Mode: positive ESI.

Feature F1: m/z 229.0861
131.050;2 C9H7O+ (loss of C5H6O2)
147.043;1 C9H7O2+ (loss of C5H6O)
159.043;4 C10H7O2+ (loss of C4H6O)
169.065;1 C12H9O+ (loss of C2H4O2)
171.046;1
175.039;13 C10H7O3+ (loss of C4H6)
176.044;1
183.079;1 C13H11O+ (loss of CH2O2)
185.060;2 C12H9O2+ (loss of C2H4O)
186.066;1
187.039;4 C11H7O3+ (loss of C3H6)
187.074;1 C12H11O2+ (loss of C2H2O)
188.045;1
201.054;2 C12H9O3+ (loss of C2H4)
213.057;2
214.062;5
215.071;1 C13H11O3+ (loss of CH2)
229.086;100 C14H13O3+ precursor
-> Ion formula C14H13O3+; adduct and structure open. Confidence 1.00. Elutes at 5.9 min.

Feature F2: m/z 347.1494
85.066;10 C5H9O+
175.039;19 C10H7O3+
203.033;5 C11H7O4+
203.069;6 C12H11O3+
227.071;37 C14H11O3+
228.077;4
245.081;100 C14H13O4+
246.085;11
329.138;61 C19H21O5+ (loss of H2O)
330.142;13
347.150;6 C19H23O6+ precursor
-> C19H23O6+; most likely C19H22O6 as [M+H]+. No structure assigned. Likely class: Coumarins and derivatives. Confidence 1.00. Elutes at 5.9 min.
Ranked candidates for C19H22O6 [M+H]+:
- CC(C)CC(=O)OC1C(O)c2c(ccc3ccc(=O)oc23)OC1(C)C: 0.47
- CCC(C)C(=O)OC1C(O)c2c(ccc3ccc(=O)oc23)OC1(C)C: 0.08
- CC(C)CC(=O)OC1c2c(ccc3ccc(=O)oc23)OC(C)(C)C1O: 0.03
- not listed: 0.42

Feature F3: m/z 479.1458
227.070;2 C14H11O3+
229.080;2
251.066;49 C14H12NaO3+
252.067;8
269.077;5 C14H14NaO4+
316.081;2
438.106;2
479.146;100 C28H24NaO6+ precursor
-> Ion formula C28H24NaO6+; adduct and structure open. Confidence 0.92. Elutes at 6.0 min.

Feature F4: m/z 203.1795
81.068;10
95.084;9
105.069;5 C8H9+ (loss of C7H14)
107.085;5 C8H11+ (loss of C7H12)
109.060;3
109.104;8
119.086;11 C9H11+ (loss of C6H12)
123.118;6
133.100;19 C10H13+ (loss of C5H10)
134.106;4
143.087;5
147.116;33 C11H15+ (loss of C4H8)
148.117;5
161.132;14 C12H17+ (loss of C3H6)
162.130;3
173.135;3
177.047;15
203.180;100 C15H23+ precursor
-> Ion formula C15H23+; adduct and structure open. Confidence 1.00. Elutes at 6.2 min.

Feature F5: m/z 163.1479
79.054;4 C6H7+ (loss of C6H12)
81.069;21 C6H9+ (loss of C6H10)
95.085;5 C7H11+ (loss of C5H8)
102.949;2
105.044;2
107.086;47 C8H11+ (loss of C4H8)
108.089;5
128.846;3
135.115;4 C10H15+ (loss of C2H4)
143.975;2
163.148;100 C12H19+ precursor
-> Ion formula C12H19+; adduct and structure open. Confidence 1.00. Elutes at 6.2 min.

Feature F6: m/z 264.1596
137.059;7 C8H9O2+
150.067;6
165.078;4
175.075;4 C11H11O2+ (loss of C4H11NO)
196.097;100 C10H14NO3+ (loss of C5H8)
197.101;17
208.097;21 C11H14NO3+ (loss of C4H8)
264.159;29 C15H22NO3+ precursor
-> C15H22NO3+; most likely C15H21NO3 as [M+H]+. No structure assigned. Confidence 0.91. Elutes at 6.5 min.

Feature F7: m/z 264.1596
137.059;6 C8H9O2+
165.078;6
196.096;100 C10H14NO3+ (loss of C5H8)
197.100;12
208.097;32 C11H14NO3+ (loss of C4H8)
264.159;33 C15H22NO3+ precursor
-> Ion formula C15H22NO3+; adduct and structure open. Confidence 0.99. Elutes at 6.5 min.

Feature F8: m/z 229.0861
131.048;2 C9H7O+ (loss of C5H6O2)
142.080;1
145.100;1 C11H13+ (loss of C3O3)
147.046;1
152.062;1
159.043;3 C10H7O2+ (loss of C4H6O)
175.040;10 C10H7O3+ (loss of C4H6)
176.043;1
177.049;1
185.060;1 C12H9O2+ (loss of C2H4O)
187.039;4 C11H7O3+ (loss of C3H6)
187.078;1
197.065;1
201.090;1 C13H13O2+ (loss of CO)
204.964;1
213.053;3 C13H9O3+ (loss of CH4)
214.061;2
229.086;100 C14H13O3+ precursor
-> Ion formula C14H13O3+; adduct and structure open. Confidence 1.00. Elutes at 6.5 min.

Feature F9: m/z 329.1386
128.062;9
129.068;5
131.047;6
155.064;5
175.039;16 C10H7O3+
176.040;5
181.068;6
184.051;13
199.076;37 C13H11O2+
227.071;100 C14H11O3+
228.075;18
229.077;6
239.066;4
245.080;42 C14H13O4+ (loss of C5H8O)
246.077;6
327.157;9
329.140;11 C19H21O5+ precursor
-> Ion formula C19H21O5+; adduct and structure open. Likely class: Coumarins and derivatives. Confidence 1.00. Elutes at 6.6 min.
Ranked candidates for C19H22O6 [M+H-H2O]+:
- CC(C)CC(=O)OC1C(O)c2c(ccc3ccc(=O)oc23)OC1(C)C: 0.08
- CC(C)CC(=O)OC1c2c(ccc3ccc(=O)oc23)OC(C)(C)C1O: 0.05
- not listed: 0.87

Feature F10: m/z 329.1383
128.063;12
155.048;4 C11H7O+
171.080;15 C12H11O+
175.038;14 C10H7O3+
184.052;8
199.076;40 C13H11O2+
227.069;100 C14H11O3+
228.072;12
245.079;56 C14H13O4+ (loss of C5H8O)
246.081;5
286.139;6
309.094;5
327.156;6
329.142;12
-> Ion formula C19H21O5+; adduct and structure open. Likely class: Coumarins and derivatives. Confidence 1.00. Elutes at 6.6 min.
Ranked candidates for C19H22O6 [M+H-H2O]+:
- CC(C)CC(=O)OC1C(O)c2c(ccc3ccc(=O)oc23)OC1(C)C: 0.13
- not listed: 0.87

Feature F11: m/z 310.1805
104.981;5
105.034;67 C7H5O+
121.064;65 C8H9O+
122.061;7 C7H8NO+
189.105;4
189.124;11
207.138;12 C13H19O2+
208.141;6
242.118;100 C15H16NO2+ (loss of C5H8)
242.164;5
243.123;16
248.886;6
310.178;47 C20H24NO2+ precursor
-> Ion formula C20H24NO2+; adduct and structure open. Likely class: Benzene and substituted derivatives. Confidence 1.00. Elutes at 6.6 min.

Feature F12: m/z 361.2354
81.031;5 C3H6NaO+
99.073;4
105.070;6 C8H9+
119.083;4
121.102;11 C9H13+
125.056;15 C5H10NaO2+
125.095;3 C8H13O+
135.117;7 C10H15+
159.117;8 C12H15+
161.133;23 C12H17+
177.131;3
201.116;3
212.102;3
245.119;8
259.167;62
260.168;13
337.119;4
361.234;100 C20H34NaO4+ precursor
-> C20H34NaO4+; most likely C20H34O4 as [M+Na]+. No structure assigned. Likely class: Prenol lipids. Confidence 0.91. Elutes at 6.7 min.

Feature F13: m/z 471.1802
131.051;8
159.045;4
175.040;28 C10H7O3+
176.041;4
189.054;66 C11H9O3+
190.058;7
203.070;36 C12H11O3+
204.076;5
215.069;16 C13H11O3+
229.088;7
241.088;6
255.102;11 C16H15O3+
269.116;14 C17H17O3+
283.133;11 C18H19O3+
297.149;23 C19H21O3+
298.149;4
349.072;8 C20H13O6+
471.180;100 C29H27O6+ precursor
-> C29H27O6+; most likely C29H26O6 as [M+H]+. No structure assigned. Likely class: Coumarins and derivatives. Confidence 0.92. Elutes at 6.7 min.

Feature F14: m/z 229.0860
131.050;1 C9H7O+ (loss of C5H6O2)
159.044;3 C10H7O2+ (loss of C4H6O)
169.063;1
175.039;10 C10H7O3+ (loss of C4H6)
176.045;1
179.058;1
186.067;1
186.958;1
187.039;4 C11H7O3+ (loss of C3H6)
189.056;1 C11H9O3+ (loss of C3H4)
191.945;1
201.094;2
211.075;2 C14H11O2+ (loss of H2O)
212.081;2
213.056;4
214.062;4
218.093;2
229.086;100 C14H13O3+ precursor
-> C14H13O3+; most likely C14H12O3 as [M+H]+. No structure assigned. Confidence 0.91. Elutes at 7.1 min.
Ranked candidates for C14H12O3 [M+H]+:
- Seselin, CC1(C)C=Cc2c(ccc3ccc(=O)oc23)O1: 0.09
- Xanthyletin, CC1(C)C=Cc2cc3ccc(=O)oc3cc2O1: 0.09
- not listed: 0.82

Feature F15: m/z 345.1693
131.050;10 C9H7O+
159.041;6
173.058;8 C11H9O2+
175.041;14
187.041;6
189.055;41 C11H9O3+
190.058;5
201.053;8 C12H9O3+
215.068;4 C13H11O3+
243.101;100 C15H15O3+
244.103;11
343.165;11
345.170;16
-> C20H25O5+; most likely C20H24O5 as [M+H]+. No structure assigned. Confidence 0.93. Elutes at 7.2 min.
Ranked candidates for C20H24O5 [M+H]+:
- C=C(C)C(COC(=O)CC(C)C)c1c(OC)ccc2ccc(=O)oc12: 0.07
- COc1ccc2ccc(=O)oc2c1CC=C(C)COC(=O)CC(C)C: 0.05
- not listed: 0.88

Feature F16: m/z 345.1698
131.048;5 C9H7O+
159.046;5
175.043;16
177.055;6 C10H9O3+
187.037;15 C11H7O3+
189.053;37 C11H9O3+
201.053;8 C12H9O3+
229.083;17
243.101;100 C15H15O3+
244.103;15
266.883;4
286.969;5
322.103;7
343.164;35
345.171;17 C20H25O5+ precursor
-> C20H25O5+; most likely C20H24O5 as [M+H]+. No structure assigned. Likely class: Coumarins and derivatives. Confidence 0.92. Elutes at 7.2 min.

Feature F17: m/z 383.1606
134.059;100 C8H8NO+
135.065;9
152.070;11 C8H10NO2+
161.096;4 C11H13O+
187.076;6 C12H11O2+
218.117;60 C13H16NO2+
219.117;5 C17H15+
383.159;35 C21H23N2O5+ precursor
-> C21H23N2O5+; most likely C21H22N2O5 as [M+H]+. No structure assigned. Confidence 0.93. Elutes at 7.3 min.

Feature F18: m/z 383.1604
134.060;100 C8H8NO+
135.063;10
152.070;10 C8H10NO2+
161.094;6
187.076;9 C12H11O2+
218.117;43 C13H16NO2+
219.121;7
232.095;12 C13H14NO3+
383.161;34 C21H23N2O5+ precursor
-> C21H23N2O5+; most likely C21H22N2O5 as [M+H]+. No structure assigned. Confidence 0.95. Elutes at 7.3 min.

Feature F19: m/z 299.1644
131.049;8 C9H7O+
159.045;7
187.039;100 C11H7O3+
188.046;7
243.101;35 C15H15O3+ (loss of C4H8)
244.110;6
299.164;53 C19H23O3+ precursor
-> C19H23O3+; most likely C19H22O3 as [M+H]+. No structure assigned. Confidence 0.94. Elutes at 7.3 min.
Ranked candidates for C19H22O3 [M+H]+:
- 7-hydroxy-6,8-bis(3-methylbut-2-enyl)chromen-2-one, CC(C)=CCc1cc2ccc(=O)oc2c(CC=C(C)C)c1O: 0.14
- not listed: 0.86

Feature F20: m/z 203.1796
81.069;6 C6H9+
95.087;8 C7H11+
105.069;3 C8H9+ (loss of C7H14)
107.087;3 C8H11+ (loss of C7H12)
108.091;2
109.102;13 C8H13+ (loss of C7H10)
119.085;10 C9H11+ (loss of C6H12)
121.099;8
123.115;2 C9H15+ (loss of C6H8)
133.102;11 C10H13+ (loss of C5H10)
135.117;5 C10H15+ (loss of C5H8)
145.104;2
147.116;15 C11H15+ (loss of C4H8)
148.118;5
161.130;3
163.133;2
175.147;4 C13H19+ (loss of C2H4)
203.179;100 C15H23+ precursor
-> Ion formula C15H23+; adduct and structure open. Confidence 1.00. Elutes at 7.4 min.

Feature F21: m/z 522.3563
104.108;12 C5H14NO+
184.075;71 C12H10NO+
185.076;8
245.072;5
301.071;4
307.892;5
315.038;5
351.135;4
398.234;5
451.503;8
469.044;5
477.840;5
490.809;5
491.167;5
498.493;15
507.505;9
520.112;9
522.352;100 C26H53NO7P+ precursor
-> lysophosphatidylcholine; LPC 18:1; C26H52NO7P; [M+H]+. Elutes at 7.5 min.

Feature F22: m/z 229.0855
115.056;2
116.043;1
129.068;2
131.050;3 C9H7O+ (loss of C5H6O2)
147.043;1 C9H7O2+ (loss of C5H6O)
155.087;1
159.049;3
175.040;18 C10H7O3+ (loss of C4H6)
176.078;1
185.058;1 C12H9O2+ (loss of C2H4O)
186.058;1
187.038;4 C11H7O3+ (loss of C3H6)
195.052;1
201.091;4 C13H13O2+ (loss of CO)
213.054;5 C13H9O3+ (loss of CH4)
214.063;7
214.941;2
229.085;100 C14H13O3+ precursor
-> Ion formula C14H13O3+; adduct and structure open. Likely class: Coumarins and derivatives. Confidence 0.99. Elutes at 7.6 min.
Ranked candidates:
- 2-prop-1-en-2-yl-2,3-dihydrofuro[2,3-g]chromen-6-one, C=C(C)C1Cc2cc3oc(=O)ccc3cc2O1 as [M+H]+: 0.14
- angenomalin, C=C(C)C1Cc2c(ccc3ccc(=O)oc23)O1 as [M+H]+: 0.11
- Marmesin, CC(C)(O)C1Cc2cc3ccc(=O)oc3cc2O1 as [M+H-H2O]+: 0.10
- not listed: 0.65

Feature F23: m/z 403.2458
83.013;1 C4H3O2+
125.054;1
145.102;2 C11H13+
161.131;4
162.135;1
201.162;3
220.177;1
243.172;1
276.982;1
285.175;1
301.179;1
343.224;12 C20H32NaO3+ (loss of C2H4O2)
344.228;2
345.214;1
347.671;1
359.868;1
378.906;1
403.244;100 C22H36NaO5+ precursor
-> C22H36NaO5+; most likely C22H36O5 as [M+Na]+. No structure assigned. Likely class: Prenol lipids. Confidence 0.95. Elutes at 7.6 min.

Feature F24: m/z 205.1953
79.054;9 C6H7+
93.069;13 C7H9+
109.102;18 C8H13+ (loss of C7H12)
111.118;10 C8H15+ (loss of C7H10)
121.100;100 C9H13+ (loss of C6H12)
125.127;8
125.983;12
149.132;41 C11H17+ (loss of C4H8)
150.131;9
152.030;11
163.143;9
170.040;14
181.952;10
182.049;12
185.065;15
191.050;12
193.058;11
205.195;96 C15H25+ precursor
-> Ion formula C15H25+; adduct and structure open. Confidence 1.00. Elutes at 7.6 min.

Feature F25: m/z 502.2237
131.047;11
161.057;5
187.035;5
189.054;89 C11H9O3+
190.061;14
203.066;7
243.101;7 C15H15O3+
255.055;5
265.085;15 C17H13O3+
283.135;14
309.142;11
377.103;69 C22H17O6+
383.119;6
391.113;5
485.133;7
485.195;100 C30H29O6+ (loss of NH3)
486.143;5
486.201;22
-> C30H32NO6+; most likely C30H28O6 as [M+NH4]+. No structure assigned. Likely class: Coumarins and derivatives. Confidence 0.94. Elutes at 7.7 min.

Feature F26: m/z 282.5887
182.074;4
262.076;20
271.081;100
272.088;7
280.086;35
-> No annotation. Elutes at 7.8 min.

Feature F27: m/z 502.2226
131.049;23 C9H7O+
161.130;8
173.054;12
184.990;8
189.054;94 C11H9O3+
190.059;30
203.070;41 C12H11O3+
204.074;10
255.104;24
265.084;64 C17H13O3+
283.099;8
283.134;25 C18H19O3+
284.139;7
441.180;10
463.327;10
485.195;100 C30H29O6+ (loss of NH3)
486.195;32 C29H28NO6+ (loss of CH4)
500.392;15
-> Ion formula C30H32NO6+; adduct and structure open. Likely class: Coumarins and derivatives. Confidence 1.00. Elutes at 7.9 min.

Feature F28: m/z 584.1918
233.079;19 C13H13O4+
244.059;42 C13H10NO4+
245.065;10
254.118;8 C16H16NO2+
255.064;5 C15H11O4+
257.082;8 C15H13O4+
272.055;59 C14H10NO5+
273.059;15
274.070;70 C14H12NO5+
275.074;7
310.106;7 C18H16NO4+
313.146;18
338.102;11 C19H16NO5+
340.119;10 C19H18NO5+
353.133;7 C28H17+
581.231;5
582.185;8
584.191;100 C33H30NO9+ precursor
-> Ion formula C33H30NO9+; adduct and structure open. Confidence 0.92. Elutes at 7.9 min.

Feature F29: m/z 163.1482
79.054;2 C6H7+ (loss of C6H12)
81.069;13 C6H9+ (loss of C6H10)
93.069;1 C7H9+ (loss of C5H10)
95.087;2 C7H11+ (loss of C5H8)
107.085;27 C8H11+ (loss of C4H8)
108.089;2
121.099;3
163.148;100 C12H19+ precursor
-> Ion formula C12H19+; adduct and structure open. Confidence 1.00. Elutes at 8.0 min.

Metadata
Source: Citrus sinensis
Instrument: maXis 4G
Study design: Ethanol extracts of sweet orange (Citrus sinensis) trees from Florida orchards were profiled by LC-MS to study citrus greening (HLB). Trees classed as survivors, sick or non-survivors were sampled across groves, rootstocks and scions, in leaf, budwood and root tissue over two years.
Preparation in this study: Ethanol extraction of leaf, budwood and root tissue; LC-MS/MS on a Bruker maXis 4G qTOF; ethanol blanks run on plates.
Extract: ethanol
Genotype: rootstock Sour Orange
Setting: orchard grove
Material: Roots
Disease rating: 0.5
Strain: Parson Brown scion
Dataset: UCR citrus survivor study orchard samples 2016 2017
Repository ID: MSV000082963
